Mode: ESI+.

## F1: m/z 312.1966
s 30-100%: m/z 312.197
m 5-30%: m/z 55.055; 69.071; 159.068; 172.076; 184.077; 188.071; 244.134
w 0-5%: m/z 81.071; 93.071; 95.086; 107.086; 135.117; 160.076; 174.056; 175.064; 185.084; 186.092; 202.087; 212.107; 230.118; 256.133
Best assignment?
Formula only (level 4): C20H25NO2, [M+H]+. RT 15.1 min.
Peaks:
m/z 55.055 C4H7+
m/z 69.071 C5H9+
m/z 81.071 C6H9+
m/z 93.071 C7H9+
m/z 95.086 C7H11+
m/z 107.086 C8H11+
m/z 135.117 C10H15+
m/z 159.068 C10H9NO+•
m/z 160.076 C10H10NO+
m/z 172.076 C11H10NO+
m/z 174.056 C10H8NO2+
m/z 175.064 C10H9NO2+•
m/z 184.077 C12H10NO+
m/z 185.084 C12H11NO+•
m/z 186.092 C12H12NO+
m/z 188.071 C11H10NO2+
m/z 202.087 C12H12NO2+
m/z 212.107 C14H14NO+
m/z 230.118 C14H16NO2+ (C6H10 lost)
m/z 244.134 C15H18NO2+ (C5H8 lost)
m/z 256.133 C16H18NO2+ (C4H8 lost)
m/z 312.197 precursor

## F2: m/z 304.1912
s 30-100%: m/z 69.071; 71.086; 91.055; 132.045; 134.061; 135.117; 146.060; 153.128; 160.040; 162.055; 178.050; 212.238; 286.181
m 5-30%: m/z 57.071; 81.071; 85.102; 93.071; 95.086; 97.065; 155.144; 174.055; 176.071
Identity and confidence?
Ion formula C18H26NO3+; adduct and structure open. (p = 1.00). RT 15.1 min.
Peaks:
m/z 57.071 C4H9+
m/z 69.071 C5H9+
m/z 71.086 C5H11+
m/z 81.071 C6H9+
m/z 85.102 C6H13+
m/z 91.055 C7H7+
m/z 93.071 C7H9+
m/z 95.086 C7H11+
m/z 97.065 C6H9O+
m/z 132.045 C8H6NO+
m/z 134.061 C8H8NO+
m/z 135.117 C10H15+
m/z 146.060 C9H8NO+
m/z 153.128 C10H17O+
m/z 155.144 C10H19O+
m/z 160.040 C9H6NO2+
m/z 162.055 C9H8NO2+
m/z 174.055 C10H8NO2+
m/z 176.071 C10H10NO2+
m/z 178.050 C9H8NO3+
m/z 286.181 C18H24NO2+ (H2O lost)

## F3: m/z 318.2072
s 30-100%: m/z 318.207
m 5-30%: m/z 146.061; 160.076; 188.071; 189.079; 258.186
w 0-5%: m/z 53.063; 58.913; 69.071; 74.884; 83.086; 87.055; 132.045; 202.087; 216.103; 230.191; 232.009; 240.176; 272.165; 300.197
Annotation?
Ion formula C19H28NO3+; adduct and structure open. (p = 0.99). RT 15.1 min.
Peaks:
m/z 69.071 C5H9+
m/z 83.086 C6H11+
m/z 132.045 C8H6NO+
m/z 146.061 C9H8NO+
m/z 160.076 C10H10NO+
m/z 188.071 C11H10NO2+
m/z 189.079 C11H11NO2+•
m/z 202.087 C12H12NO2+
m/z 216.103 C13H14NO2+
m/z 230.191 C16H24N+ (C3H4O3 lost)
m/z 240.176 C17H22N+ (C2H6O3 lost)
m/z 258.186 C17H24NO+ (C2H4O2 lost)
m/z 272.165 C17H22NO2+ (C2H6O lost)
m/z 300.197 C19H26NO2+ (H2O lost)
m/z 318.207 precursor

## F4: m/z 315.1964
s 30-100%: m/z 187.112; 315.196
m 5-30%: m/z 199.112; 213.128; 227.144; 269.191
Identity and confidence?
Neutral formula C20H26O3 ([M+H]+); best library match 1,4a-dimethyl-9-oxo-7-propan-2-yl-3,4,10,10a-tetrahydro-2H-phenanthrene-1-carboxylic acid, SMILES CC(C)c1ccc2c(c1)C(=O)CC1C(C)(C(=O)O)CCCC21C. RT 15.1 min.
Peaks:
m/z 187.112 C13H15O+
m/z 199.112 C14H15O+
m/z 213.128 C15H17O+
m/z 227.144 C16H19O+ (C4H8O2 lost)
m/z 269.191 C19H25O+ (CH2O2 lost)
m/z 315.196 precursor

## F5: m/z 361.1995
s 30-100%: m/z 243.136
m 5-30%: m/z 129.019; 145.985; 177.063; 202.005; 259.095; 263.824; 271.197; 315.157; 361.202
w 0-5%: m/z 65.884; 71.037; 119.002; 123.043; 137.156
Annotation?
Ion formula C19H30NaO5+; adduct and structure open. This ion alone may not settle the call. (p = 0.91). RT 15.1 min.
Peaks:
m/z 123.043 C5H8NaO2+
m/z 129.019 C5H5O4+
m/z 243.136 C14H20NaO2+
m/z 259.095 C13H16NaO4+
m/z 315.157 C17H24NaO4+ (C2H6O lost)
m/z 361.202 precursor

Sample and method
Organism or sample type: Pseudomonas putida
Acquired on: Q Exactive
Preparation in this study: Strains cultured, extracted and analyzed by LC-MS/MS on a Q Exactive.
This injection: strain: NA-1
Study: Tiny Earth JGI strains Batch 1
